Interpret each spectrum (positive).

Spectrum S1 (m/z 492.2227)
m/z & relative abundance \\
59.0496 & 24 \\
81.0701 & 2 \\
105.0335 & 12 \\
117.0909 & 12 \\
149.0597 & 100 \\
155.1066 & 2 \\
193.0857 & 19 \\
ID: Likely formula C25H30O9 ([M+NH4]+, ion C25H34NO9+). Likely class: Benzene and substituted derivatives. RT = 324 s.
Assigned peaks: 59.0496 = C3H7O+; 105.0335 = C7H5O+; 117.0909 = C6H13O2+; 149.0597 = C9H9O2+; 193.0857 = C11H13O3+

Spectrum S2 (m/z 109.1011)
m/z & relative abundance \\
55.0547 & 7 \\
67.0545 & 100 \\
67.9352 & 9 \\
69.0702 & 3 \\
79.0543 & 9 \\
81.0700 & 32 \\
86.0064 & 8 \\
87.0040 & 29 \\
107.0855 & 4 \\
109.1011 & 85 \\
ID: Ion formula C8H13+; adduct and structure open. RT = 329 s.
Assigned peaks: 55.0547 = C4H7+; 67.0545 = C5H7+; 79.0543 = C6H7+; 81.0700 = C6H9+; 109.1011 = precursor

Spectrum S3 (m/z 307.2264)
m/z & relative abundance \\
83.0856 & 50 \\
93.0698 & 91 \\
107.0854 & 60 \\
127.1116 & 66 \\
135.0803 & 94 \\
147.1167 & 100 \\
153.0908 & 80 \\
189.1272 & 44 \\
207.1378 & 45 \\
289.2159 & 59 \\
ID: Likely formula C19H30O3 ([M+H]+, ion C19H31O3+). RT = 316 s.
Assigned peaks: 83.0856 = C6H11+; 93.0698 = C7H9+; 107.0854 = C8H11+; 127.1116 = C8H15O+; 135.0803 = C9H11O+; 147.1167 = C11H15+; 153.0908 = C9H13O2+; 189.1272 = C13H17O+; 207.1378 = C13H19O2+; 289.2159 = C19H29O2+

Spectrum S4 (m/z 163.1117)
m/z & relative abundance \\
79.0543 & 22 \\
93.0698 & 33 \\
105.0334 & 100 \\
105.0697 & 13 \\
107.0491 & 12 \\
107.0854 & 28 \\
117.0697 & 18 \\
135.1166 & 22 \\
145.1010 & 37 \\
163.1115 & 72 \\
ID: Ion formula C11H15O+; adduct and structure open. RT = 318 s.
Assigned peaks: 79.0543 = C6H7+; 93.0698 = C7H9+; 105.0334 = C7H5O+; 105.0697 = C8H9+; 107.0491 = C7H7O+; 107.0854 = C8H11+; 117.0697 = C9H9+; 135.1166 = C10H15+; 145.1010 = C11H13+; 163.1115 = precursor

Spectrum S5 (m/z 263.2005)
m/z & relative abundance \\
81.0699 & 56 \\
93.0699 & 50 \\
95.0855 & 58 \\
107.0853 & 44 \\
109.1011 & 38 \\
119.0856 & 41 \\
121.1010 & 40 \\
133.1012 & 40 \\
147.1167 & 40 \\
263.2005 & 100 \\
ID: Ion formula C17H27O2+; adduct and structure open. RT = 315 s.
Assigned peaks: 81.0699 = C6H9+; 93.0699 = C7H9+; 95.0855 = C7H11+; 107.0853 = C8H11+; 109.1011 = C8H13+; 119.0856 = C9H11+; 133.1012 = C10H13+; 147.1167 = C11H15+; 263.2005 = precursor

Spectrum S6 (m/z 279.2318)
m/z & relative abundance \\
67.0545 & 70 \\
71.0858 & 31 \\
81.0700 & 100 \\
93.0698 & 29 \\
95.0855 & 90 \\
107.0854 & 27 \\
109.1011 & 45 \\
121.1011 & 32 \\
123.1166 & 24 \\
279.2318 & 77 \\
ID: Ion formula C18H31O2+; adduct and structure open. Likely class: Fatty Acyls. RT = 328 s.
Assigned peaks: 67.0545 = C5H7+; 71.0858 = C5H11+; 81.0700 = C6H9+; 93.0698 = C7H9+; 95.0855 = C7H11+; 107.0854 = C8H11+; 109.1011 = C8H13+; 123.1166 = C9H15+; 279.2318 = precursor

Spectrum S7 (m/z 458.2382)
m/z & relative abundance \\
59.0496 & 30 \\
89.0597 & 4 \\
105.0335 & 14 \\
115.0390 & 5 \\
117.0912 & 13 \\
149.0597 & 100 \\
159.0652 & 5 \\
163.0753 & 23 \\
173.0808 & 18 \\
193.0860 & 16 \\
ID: Likely formula C22H32O9 ([M+NH4]+, ion C22H36NO9+). Likely class: Benzene and substituted derivatives. RT = 306 s.
Assigned peaks: 59.0496 = C3H7O+; 105.0335 = C7H5O+; 115.0390 = C5H7O3+; 117.0912 = C6H13O2+; 149.0597 = C9H9O2+; 159.0652 = C7H11O4+; 163.0753 = C10H11O2+; 173.0808 = C8H13O4+; 193.0860 = C11H13O3+

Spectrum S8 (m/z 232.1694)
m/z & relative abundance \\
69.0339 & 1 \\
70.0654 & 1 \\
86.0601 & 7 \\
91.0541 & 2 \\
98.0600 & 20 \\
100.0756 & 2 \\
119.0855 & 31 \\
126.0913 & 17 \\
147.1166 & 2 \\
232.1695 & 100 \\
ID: Ion formula C15H22NO+; adduct and structure open. RT = 312 s.
Assigned peaks: 86.0601 = C4H8NO+; 91.0541 = C7H7+; 98.0600 = C5H8NO+; 100.0756 = C5H10NO+; 119.0855 = C9H11+; 126.0913 = C7H12NO+; 147.1166 = C11H15+; 232.1695 = precursor

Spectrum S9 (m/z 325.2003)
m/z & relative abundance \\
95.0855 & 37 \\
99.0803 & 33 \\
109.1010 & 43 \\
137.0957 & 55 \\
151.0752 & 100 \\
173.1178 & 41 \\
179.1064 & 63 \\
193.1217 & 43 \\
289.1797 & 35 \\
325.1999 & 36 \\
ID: Ion formula C18H29O5+; adduct and structure open. RT = 321 s.
Assigned peaks: 95.0855 = C7H11+; 99.0803 = C6H11O+; 109.1010 = C8H13+; 137.0957 = C9H13O+; 151.0752 = C9H11O2+; 173.1178 = C9H17O3+; 179.1064 = C11H15O2+; 193.1217 = C12H17O2+; 289.1797 = C18H25O3+; 325.1999 = precursor

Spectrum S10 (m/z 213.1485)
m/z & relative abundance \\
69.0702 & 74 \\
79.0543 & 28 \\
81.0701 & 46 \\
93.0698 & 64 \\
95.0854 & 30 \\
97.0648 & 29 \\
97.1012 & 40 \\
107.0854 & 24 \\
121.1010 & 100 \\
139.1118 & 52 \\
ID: Ion formula C12H21O3+; adduct and structure open. RT = 301 s.
Assigned peaks: 69.0702 = C5H9+; 79.0543 = C6H7+; 81.0701 = C6H9+; 93.0698 = C7H9+; 95.0854 = C7H11+; 97.0648 = C6H9O+; 97.1012 = C7H13+; 107.0854 = C8H11+; 139.1118 = C9H15O+

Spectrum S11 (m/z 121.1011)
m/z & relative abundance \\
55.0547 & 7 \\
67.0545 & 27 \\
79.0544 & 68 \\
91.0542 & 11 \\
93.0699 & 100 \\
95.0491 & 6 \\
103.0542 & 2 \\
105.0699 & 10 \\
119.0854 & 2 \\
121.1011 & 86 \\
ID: Ion formula C9H13+; adduct and structure open. RT = 301 s.
Assigned peaks: 55.0547 = C4H7+; 67.0545 = C5H7+; 79.0544 = C6H7+; 91.0542 = C7H7+; 93.0699 = C7H9+; 105.0699 = C8H9+

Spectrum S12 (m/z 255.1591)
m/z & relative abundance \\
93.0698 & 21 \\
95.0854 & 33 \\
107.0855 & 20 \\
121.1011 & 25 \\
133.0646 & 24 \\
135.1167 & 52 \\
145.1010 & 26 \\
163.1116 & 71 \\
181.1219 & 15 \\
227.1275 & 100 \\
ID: Likely formula C14H22O4 ([M+H]+, ion C14H23O4+). RT = 317 s.
Assigned peaks: 93.0698 = C7H9+; 95.0854 = C7H11+; 107.0855 = C8H11+; 133.0646 = C9H9O+; 135.1167 = C10H15+; 145.1010 = C11H13+; 163.1116 = C11H15O+; 181.1219 = C11H17O2+; 227.1275 = C12H19O4+

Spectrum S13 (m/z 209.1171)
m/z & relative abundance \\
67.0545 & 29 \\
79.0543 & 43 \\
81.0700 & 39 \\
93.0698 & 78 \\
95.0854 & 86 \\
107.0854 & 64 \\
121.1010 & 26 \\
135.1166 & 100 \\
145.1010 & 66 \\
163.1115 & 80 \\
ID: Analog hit: Dihydroactinidiolide | CC1(C)CCCC2(C)OC(=O)C=C12 | [M+H]+ | delta +27.9949 | +CO. Formula C12H16O3, [M+H]+. The scaffold is a hypothesis. RT = 317 s.
Assigned peaks: 67.0545 = C5H7+; 79.0543 = C6H7+; 81.0700 = C6H9+; 93.0698 = C7H9+; 95.0854 = C7H11+; 107.0854 = C8H11+; 135.1166 = C10H15+; 145.1010 = C11H13+; 163.1115 = C11H15O+

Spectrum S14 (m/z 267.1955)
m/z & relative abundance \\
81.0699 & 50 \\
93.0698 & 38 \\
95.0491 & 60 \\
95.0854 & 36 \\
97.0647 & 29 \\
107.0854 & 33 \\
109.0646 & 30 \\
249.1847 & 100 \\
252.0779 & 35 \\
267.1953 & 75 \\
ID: Ion formula C16H27O3+; adduct and structure open. RT = 309 s.
Assigned peaks: 81.0699 = C6H9+; 93.0698 = C7H9+; 95.0491 = C6H7O+; 95.0854 = C7H11+; 97.0647 = C6H9O+; 107.0854 = C8H11+; 109.0646 = C7H9O+; 249.1847 = C16H25O2+; 267.1953 = precursor

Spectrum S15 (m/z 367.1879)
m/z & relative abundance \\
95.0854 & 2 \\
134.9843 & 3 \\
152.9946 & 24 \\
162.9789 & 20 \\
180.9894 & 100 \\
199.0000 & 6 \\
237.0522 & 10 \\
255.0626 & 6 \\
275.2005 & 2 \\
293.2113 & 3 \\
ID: Likely formula C16H31O7P ([M+H]+, ion C16H32O7P+). Likely class: Organic phosphonic acids and derivatives. RT = 332 s.
Assigned peaks: 152.9946 = C3H6O5P+; 162.9789 = C4H4O5P+; 180.9894 = C4H6O6P+; 199.0000 = C4H8O7P+; 237.0522 = C8H14O6P+; 255.0626 = C8H16O7P+
Structure candidates for C16H31O7P [M+H]+, most likely first: CCCCOC(=O)CC(C(=O)O)P(=O)(OCCCC)OCCCC (in silico): 0.07; CCCCOC(=O)CC(C(=O)OCCCC)P(=O)(OCC)OCC (in silico): 0.05; not listed: 0.88

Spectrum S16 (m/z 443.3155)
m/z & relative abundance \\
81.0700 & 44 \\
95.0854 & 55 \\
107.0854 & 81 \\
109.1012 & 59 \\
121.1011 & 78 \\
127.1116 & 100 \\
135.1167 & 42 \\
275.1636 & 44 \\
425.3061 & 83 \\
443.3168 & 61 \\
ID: Ion formula C28H43O4+; adduct and structure open. RT = 323 s.
Assigned peaks: 81.0700 = C6H9+; 95.0854 = C7H11+; 107.0854 = C8H11+; 109.1012 = C8H13+; 127.1116 = C8H15O+; 135.1167 = C10H15+; 275.1636 = C17H23O3+; 443.3168 = precursor

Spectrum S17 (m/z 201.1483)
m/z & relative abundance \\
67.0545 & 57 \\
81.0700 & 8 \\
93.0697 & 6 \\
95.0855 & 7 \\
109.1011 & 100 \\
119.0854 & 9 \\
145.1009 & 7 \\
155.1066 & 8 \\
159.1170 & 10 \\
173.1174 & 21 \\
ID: Likely formula C11H20O3 ([M+H]+, ion C11H21O3+). RT = 327 s.
Assigned peaks: 67.0545 = C5H7+; 81.0700 = C6H9+; 93.0697 = C7H9+; 95.0855 = C7H11+; 109.1011 = C8H13+; 119.0854 = C9H11+; 155.1066 = C9H15O2+; 173.1174 = C9H17O3+
Structure candidates for C11H20O3 [M+H]+, most likely first: Ethyl 9-oxononanoate, CCOC(=O)CCCCCCCC=O: 0.10; not listed: 0.90

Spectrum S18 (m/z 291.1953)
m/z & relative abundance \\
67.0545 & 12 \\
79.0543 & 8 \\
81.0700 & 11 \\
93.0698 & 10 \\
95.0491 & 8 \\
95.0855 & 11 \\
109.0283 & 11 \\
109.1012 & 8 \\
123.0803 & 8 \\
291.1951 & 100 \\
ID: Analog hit: FA 18:4 | [M+H]+ | delta +13.9793 | +O -H2. So [M+H]+ of C18H26O3. Most simply CH2 oxidized to a carbonyl, position undetermined. Treat the relationship as a lead only. RT = 332 s.
Assigned peaks: 67.0545 = C5H7+; 79.0543 = C6H7+; 81.0700 = C6H9+; 93.0698 = C7H9+; 95.0491 = C6H7O+; 95.0855 = C7H11+; 109.0283 = C6H5O2+; 109.1012 = C8H13+; 123.0803 = C8H11O+; 291.1951 = precursor

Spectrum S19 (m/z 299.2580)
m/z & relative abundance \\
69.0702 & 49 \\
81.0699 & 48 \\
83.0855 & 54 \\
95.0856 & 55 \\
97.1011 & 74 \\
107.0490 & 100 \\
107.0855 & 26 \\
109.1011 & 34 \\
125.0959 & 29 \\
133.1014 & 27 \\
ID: Ion formula C18H35O3+; adduct and structure open. RT = 321 s.
Assigned peaks: 69.0702 = C5H9+; 81.0699 = C6H9+; 83.0855 = C6H11+; 95.0856 = C7H11+; 97.1011 = C7H13+; 107.0490 = C7H7O+; 107.0855 = C8H11+; 109.1011 = C8H13+; 125.0959 = C8H13O+; 133.1014 = C10H13+
Structure candidates for C18H34O3 [M+H]+, most likely first: FA 18:1+1O, CCCCCCCCC1OC1CCCCCCCC(=O)O: 0.07; not listed: 0.93

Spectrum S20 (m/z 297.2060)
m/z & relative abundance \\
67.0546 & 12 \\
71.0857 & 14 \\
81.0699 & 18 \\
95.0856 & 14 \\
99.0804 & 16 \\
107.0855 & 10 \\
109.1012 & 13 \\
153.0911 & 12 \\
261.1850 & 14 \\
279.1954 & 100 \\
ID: Ion formula C17H29O4+; adduct and structure open. RT = 304 s.
Assigned peaks: 67.0546 = C5H7+; 71.0857 = C5H11+; 81.0699 = C6H9+; 95.0856 = C7H11+; 99.0804 = C6H11O+; 107.0855 = C8H11+; 109.1012 = C8H13+; 153.0911 = C9H13O2+; 261.1850 = C17H25O2+; 279.1954 = C17H27O3+

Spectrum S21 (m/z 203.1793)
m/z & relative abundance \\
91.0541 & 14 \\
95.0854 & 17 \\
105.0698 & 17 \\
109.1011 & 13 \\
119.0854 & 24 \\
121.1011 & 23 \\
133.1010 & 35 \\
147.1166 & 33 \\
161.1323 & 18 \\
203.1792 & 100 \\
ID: Ion formula C15H23+; adduct and structure open. RT = 313 s.
Assigned peaks: 91.0541 = C7H7+; 95.0854 = C7H11+; 105.0698 = C8H9+; 109.1011 = C8H13+; 119.0854 = C9H11+; 133.1010 = C10H13+; 147.1166 = C11H15+; 161.1323 = C12H17+; 203.1792 = precursor

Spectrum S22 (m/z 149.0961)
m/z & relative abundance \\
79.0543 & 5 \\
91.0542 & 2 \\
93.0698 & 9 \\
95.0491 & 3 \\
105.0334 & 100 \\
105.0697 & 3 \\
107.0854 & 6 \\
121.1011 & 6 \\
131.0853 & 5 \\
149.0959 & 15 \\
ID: Ion formula C10H13O+; adduct and structure open. RT = 302 s.
Assigned peaks: 79.0543 = C6H7+; 93.0698 = C7H9+; 105.0334 = C7H5O+; 107.0854 = C8H11+; 131.0853 = C10H11+; 149.0959 = precursor

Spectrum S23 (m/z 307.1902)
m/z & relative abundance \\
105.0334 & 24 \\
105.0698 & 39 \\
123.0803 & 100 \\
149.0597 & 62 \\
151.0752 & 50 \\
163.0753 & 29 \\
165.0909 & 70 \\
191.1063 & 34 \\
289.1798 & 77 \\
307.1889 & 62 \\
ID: Ion formula C18H27O4+; adduct and structure open. RT = 306 s.
Assigned peaks: 105.0334 = C7H5O+; 105.0698 = C8H9+; 123.0803 = C8H11O+; 149.0597 = C9H9O2+; 151.0752 = C9H11O2+; 163.0753 = C10H11O2+; 165.0909 = C10H13O2+; 191.1063 = C12H15O2+; 289.1798 = C18H25O3+; 307.1889 = precursor

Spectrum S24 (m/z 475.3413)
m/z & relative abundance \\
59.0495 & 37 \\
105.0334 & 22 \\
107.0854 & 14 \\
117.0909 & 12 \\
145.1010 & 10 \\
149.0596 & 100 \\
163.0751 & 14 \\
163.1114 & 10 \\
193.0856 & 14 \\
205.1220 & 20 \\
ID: Tentative composition C29H47O5+. RT = 327 s.
Assigned peaks: 59.0495 = C3H7O+; 105.0334 = C7H5O+; 107.0854 = C8H11+; 117.0909 = C6H13O2+; 145.1010 = C11H13+; 149.0596 = C9H9O2+; 163.0751 = C10H11O2+; 163.1114 = C11H15O+; 193.0856 = C11H13O3+; 205.1220 = C13H17O2+

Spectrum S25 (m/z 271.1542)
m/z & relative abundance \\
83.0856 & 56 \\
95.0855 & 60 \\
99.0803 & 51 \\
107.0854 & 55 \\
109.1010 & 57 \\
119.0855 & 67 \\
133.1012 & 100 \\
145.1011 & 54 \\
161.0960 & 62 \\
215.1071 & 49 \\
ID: Ion formula C14H23O5+; adduct and structure open. Another ion of the same compound would help confirm this. RT = 300 s.
Assigned peaks: 83.0856 = C6H11+; 95.0855 = C7H11+; 99.0803 = C6H11O+; 107.0854 = C8H11+; 109.1010 = C8H13+; 119.0855 = C9H11+; 133.1012 = C10H13+; 145.1011 = C11H13+; 161.0960 = C11H13O+

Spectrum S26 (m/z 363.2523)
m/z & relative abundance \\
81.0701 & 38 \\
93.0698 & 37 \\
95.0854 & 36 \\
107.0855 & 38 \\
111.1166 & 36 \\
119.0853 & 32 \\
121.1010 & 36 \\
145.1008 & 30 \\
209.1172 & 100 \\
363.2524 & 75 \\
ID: Ion formula C22H35O4+; adduct and structure open. RT = 306 s.
Assigned peaks: 81.0701 = C6H9+; 93.0698 = C7H9+; 95.0854 = C7H11+; 107.0855 = C8H11+; 111.1166 = C8H15+; 119.0853 = C9H11+; 145.1008 = C11H13+; 209.1172 = C12H17O3+; 363.2524 = precursor

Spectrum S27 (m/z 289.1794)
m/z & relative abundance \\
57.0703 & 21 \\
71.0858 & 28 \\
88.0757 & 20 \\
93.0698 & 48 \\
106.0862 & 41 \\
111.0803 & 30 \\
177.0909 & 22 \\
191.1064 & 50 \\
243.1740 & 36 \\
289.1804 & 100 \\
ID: Ion formula C18H25O3+; adduct and structure open. RT = 308 s.
Assigned peaks: 57.0703 = C4H9+; 71.0858 = C5H11+; 93.0698 = C7H9+; 111.0803 = C7H11O+; 177.0909 = C11H13O2+; 191.1064 = C12H15O2+; 243.1740 = C17H23O+; 289.1804 = precursor

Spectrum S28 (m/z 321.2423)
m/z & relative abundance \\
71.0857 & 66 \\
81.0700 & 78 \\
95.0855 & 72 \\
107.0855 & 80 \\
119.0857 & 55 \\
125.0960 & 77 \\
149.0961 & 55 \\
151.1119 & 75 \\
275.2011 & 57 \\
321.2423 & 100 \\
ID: Likely formula C20H32O3 ([M+H]+, ion C20H33O3+). RT = 325 s.
Assigned peaks: 71.0857 = C5H11+; 81.0700 = C6H9+; 95.0855 = C7H11+; 107.0855 = C8H11+; 119.0857 = C9H11+; 125.0960 = C8H13O+; 149.0961 = C10H13O+; 151.1119 = C10H15O+; 275.2011 = C18H27O2+; 321.2423 = precursor

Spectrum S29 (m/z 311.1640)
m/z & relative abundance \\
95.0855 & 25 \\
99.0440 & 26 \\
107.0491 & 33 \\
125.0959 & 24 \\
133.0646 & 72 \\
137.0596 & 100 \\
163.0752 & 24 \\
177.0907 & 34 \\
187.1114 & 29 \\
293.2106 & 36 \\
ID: Ion formula C20H23O3+; adduct and structure open. RT = 305 s.
Assigned peaks: 95.0855 = C7H11+; 99.0440 = C5H7O2+; 107.0491 = C7H7O+; 125.0959 = C8H13O+; 133.0646 = C9H9O+; 137.0596 = C8H9O2+; 163.0752 = C10H11O2+; 177.0907 = C11H13O2+; 187.1114 = C13H15O+

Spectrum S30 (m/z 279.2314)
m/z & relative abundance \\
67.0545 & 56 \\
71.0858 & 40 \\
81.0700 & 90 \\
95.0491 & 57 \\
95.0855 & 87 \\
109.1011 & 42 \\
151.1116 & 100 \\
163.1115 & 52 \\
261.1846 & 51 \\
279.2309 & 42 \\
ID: Ion formula C18H31O2+; adduct and structure open. RT = 305 s.
Assigned peaks: 67.0545 = C5H7+; 71.0858 = C5H11+; 81.0700 = C6H9+; 95.0491 = C6H7O+; 95.0855 = C7H11+; 109.1011 = C8H13+; 151.1116 = C10H15O+; 163.1115 = C11H15O+; 279.2309 = precursor

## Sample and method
Source given for the study: environmental samples
Acquired on: Q Exactive
Preparation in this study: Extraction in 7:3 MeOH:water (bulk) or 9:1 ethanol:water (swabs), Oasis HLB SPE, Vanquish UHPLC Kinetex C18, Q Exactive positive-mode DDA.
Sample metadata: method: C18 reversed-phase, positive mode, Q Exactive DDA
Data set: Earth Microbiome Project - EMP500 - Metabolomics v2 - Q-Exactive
